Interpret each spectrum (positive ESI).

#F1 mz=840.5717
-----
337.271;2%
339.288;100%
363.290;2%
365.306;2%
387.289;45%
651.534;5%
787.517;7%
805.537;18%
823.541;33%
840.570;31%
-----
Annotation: C46H83NO10P+; most likely C46H79O10P as [M+NH4]+. No structure assigned. Confidence 0.99. RT 5.3 min.

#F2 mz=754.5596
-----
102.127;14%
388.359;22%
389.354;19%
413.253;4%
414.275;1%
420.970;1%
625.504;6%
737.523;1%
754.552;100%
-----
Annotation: Unknown. RT 5.4 min.

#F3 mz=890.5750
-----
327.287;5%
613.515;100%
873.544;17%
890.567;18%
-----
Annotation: Fragments are those of a phosphatidylinositol. Mass fits PI 37:4, C46H81O13P, as [M+NH4]+. RT 5.4 min.

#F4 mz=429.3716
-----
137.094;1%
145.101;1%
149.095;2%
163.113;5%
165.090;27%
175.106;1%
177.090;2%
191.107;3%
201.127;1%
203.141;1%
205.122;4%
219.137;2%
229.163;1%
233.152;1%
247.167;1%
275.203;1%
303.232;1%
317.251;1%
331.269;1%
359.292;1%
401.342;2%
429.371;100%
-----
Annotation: Ion formula C29H49O2+; adduct and structure open. Class: Prenol lipids. Confidence 0.99. RT 5.5 min.

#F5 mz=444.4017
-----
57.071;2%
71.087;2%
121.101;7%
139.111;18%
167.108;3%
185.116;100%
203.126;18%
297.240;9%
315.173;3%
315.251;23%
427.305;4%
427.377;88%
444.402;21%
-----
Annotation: C26H54NO4+; most likely C26H50O4 as [M+NH4]+. No structure assigned. Confidence 0.99. RT 5.5 min.
Candidates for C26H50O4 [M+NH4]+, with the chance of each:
- Dioctyl sebacate, CCCCCCCCOC(=O)CCCCCCCCC(=O)OCCCCCCCC (0.30)
- bis (2ethylhexyl) sebacate, CCCCC(CC)COC(=O)CCCCCCCCC(=O)OCC(CC)CCCC (0.09)
- bis(6-methylheptyl) decanedioate, CC(C)CCCCCOC(=O)CCCCCCCCC(=O)OCCCCCC(C)C (0.07)
- not listed (0.54)

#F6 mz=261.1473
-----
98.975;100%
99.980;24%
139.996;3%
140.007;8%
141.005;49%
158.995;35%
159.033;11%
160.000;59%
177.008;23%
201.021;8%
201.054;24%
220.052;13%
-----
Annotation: Unknown. RT 5.6 min.

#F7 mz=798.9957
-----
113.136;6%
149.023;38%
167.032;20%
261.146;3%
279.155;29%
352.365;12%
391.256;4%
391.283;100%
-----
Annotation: Unassigned. RT 5.6 min.

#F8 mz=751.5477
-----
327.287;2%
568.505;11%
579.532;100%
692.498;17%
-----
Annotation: C40H80O10P+; most likely C40H79O10P as [M+H]+. No structure assigned. Class: Glycerophospholipids. Confidence 0.95. RT 6.2 min.

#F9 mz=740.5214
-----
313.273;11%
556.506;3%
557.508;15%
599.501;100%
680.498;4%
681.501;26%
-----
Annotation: [M+H]+ of PE 36:4, C41H74NO8P (rule-based lipid annotation). RT 6.4 min.

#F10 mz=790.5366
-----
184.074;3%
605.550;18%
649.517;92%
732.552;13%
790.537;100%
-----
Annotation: Fragments are those of a phosphatidylethanolamine. Mass fits PE 40:7, C45H76NO8P, as [M+H]+. Sum composition; the individual chains are not resolved. RT 6.4 min.

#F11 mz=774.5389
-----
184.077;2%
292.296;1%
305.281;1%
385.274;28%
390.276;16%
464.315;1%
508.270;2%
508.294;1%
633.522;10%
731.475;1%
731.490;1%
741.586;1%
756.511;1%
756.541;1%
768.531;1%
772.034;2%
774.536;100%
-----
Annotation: Ion formula C45H77NO7P+; adduct and structure open. Class: Glycerophospholipids. Confidence 1.00. RT 6.7 min.

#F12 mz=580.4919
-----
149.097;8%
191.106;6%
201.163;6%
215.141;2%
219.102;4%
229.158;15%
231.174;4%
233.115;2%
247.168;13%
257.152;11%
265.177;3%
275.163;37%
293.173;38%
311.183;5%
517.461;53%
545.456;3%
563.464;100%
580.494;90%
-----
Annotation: C35H66NO5+; most likely C35H62O5 as [M+NH4]+. No structure assigned. Confidence 0.89. RT 6.8 min.

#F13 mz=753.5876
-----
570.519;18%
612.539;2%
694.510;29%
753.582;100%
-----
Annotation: [M+Na]+ of SM 36:1;O2, C41H83N2O6P. Confidence 0.95. RT 6.8 min.

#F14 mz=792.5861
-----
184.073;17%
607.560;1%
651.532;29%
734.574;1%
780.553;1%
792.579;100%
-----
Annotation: Lipid: PC O-38:6 (C46H82NO7P, [M+H]+). Only the total of carbons and double bonds is known. RT 6.8 min.

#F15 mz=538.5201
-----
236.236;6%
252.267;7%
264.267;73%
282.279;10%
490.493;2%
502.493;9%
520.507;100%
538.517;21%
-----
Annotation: Level 3: Cer 18:1;O2/16:0 | C34H67NO3 | [M+H]+. Double-bond positions are not determined. RT 6.8 min.

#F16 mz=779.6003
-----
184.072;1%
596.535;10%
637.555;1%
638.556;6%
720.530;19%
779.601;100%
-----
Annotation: [M+Na]+ of SM 38:2;O2, C43H85N2O6P. Confidence 0.91. RT 6.9 min.

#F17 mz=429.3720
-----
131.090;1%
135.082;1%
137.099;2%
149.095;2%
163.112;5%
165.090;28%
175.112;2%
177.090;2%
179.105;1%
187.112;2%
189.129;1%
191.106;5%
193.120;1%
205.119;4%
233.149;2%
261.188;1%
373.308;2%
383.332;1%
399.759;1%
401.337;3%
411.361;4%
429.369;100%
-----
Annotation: Ion formula C29H49O2+; adduct and structure open. Confidence 0.99. RT 6.9 min.

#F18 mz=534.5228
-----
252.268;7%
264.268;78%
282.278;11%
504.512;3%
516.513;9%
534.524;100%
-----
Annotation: Ion formula C35H68NO2+; adduct and structure open. Confidence 1.00. RT 7.1 min.

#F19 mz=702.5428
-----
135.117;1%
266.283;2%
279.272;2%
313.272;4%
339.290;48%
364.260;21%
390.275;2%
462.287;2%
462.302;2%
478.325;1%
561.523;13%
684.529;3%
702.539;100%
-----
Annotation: C39H77NO7P+; most likely C39H76NO7P as [M+H]+. No structure assigned. Class: Glycerophospholipids. Confidence 0.99. RT 7.2 min.

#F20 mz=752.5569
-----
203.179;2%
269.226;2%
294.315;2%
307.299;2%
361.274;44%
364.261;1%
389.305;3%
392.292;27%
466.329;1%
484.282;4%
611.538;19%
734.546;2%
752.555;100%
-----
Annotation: [M+H]+ of PE O-38:5, C43H78NO7P. Confidence 0.99. RT 7.4 min.

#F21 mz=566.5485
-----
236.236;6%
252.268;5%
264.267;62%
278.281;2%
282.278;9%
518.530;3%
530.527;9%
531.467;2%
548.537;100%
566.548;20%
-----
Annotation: Fragments are those of a ceramide. Mass fits Cer 18:1;O2/18:0, C36H71NO3, as [M+H]+. Double-bond positions are not determined. RT 7.4 min.

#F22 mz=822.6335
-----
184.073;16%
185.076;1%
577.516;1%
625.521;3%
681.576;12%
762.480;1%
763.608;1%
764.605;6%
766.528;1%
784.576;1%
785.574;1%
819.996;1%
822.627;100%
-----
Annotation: ether phosphatidylcholine; PC O-40:5; C48H88NO7P; [M+H]+. Only the total of carbons and double bonds is known. RT 7.5 min.

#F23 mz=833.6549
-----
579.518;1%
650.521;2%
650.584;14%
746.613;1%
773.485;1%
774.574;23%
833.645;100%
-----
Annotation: [M+Na]+ of SM 42:3;O2, C47H91N2O6P. Confidence 0.96. RT 7.6 min.

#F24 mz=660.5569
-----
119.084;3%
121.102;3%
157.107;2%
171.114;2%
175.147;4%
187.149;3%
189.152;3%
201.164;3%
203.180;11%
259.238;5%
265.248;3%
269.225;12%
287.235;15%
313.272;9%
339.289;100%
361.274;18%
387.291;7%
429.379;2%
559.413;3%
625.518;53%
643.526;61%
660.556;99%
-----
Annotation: [M+NH4]+ of DG 38:5, C41H70O5 (rule-based lipid annotation). RT 7.6 min.

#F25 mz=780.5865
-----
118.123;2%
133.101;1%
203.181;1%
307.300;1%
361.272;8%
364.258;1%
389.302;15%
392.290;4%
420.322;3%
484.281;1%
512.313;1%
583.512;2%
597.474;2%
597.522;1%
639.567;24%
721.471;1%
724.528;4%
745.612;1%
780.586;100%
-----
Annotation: C45H83NO7P+; most likely C45H82NO7P as [M+H]+. No structure assigned. Confidence 0.94. RT 7.8 min.

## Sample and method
Source: Homo sapiens
Study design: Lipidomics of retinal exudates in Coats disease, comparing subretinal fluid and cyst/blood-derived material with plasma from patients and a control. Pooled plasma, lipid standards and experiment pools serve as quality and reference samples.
Clinical group: control
Material: subretinal fluid
Study: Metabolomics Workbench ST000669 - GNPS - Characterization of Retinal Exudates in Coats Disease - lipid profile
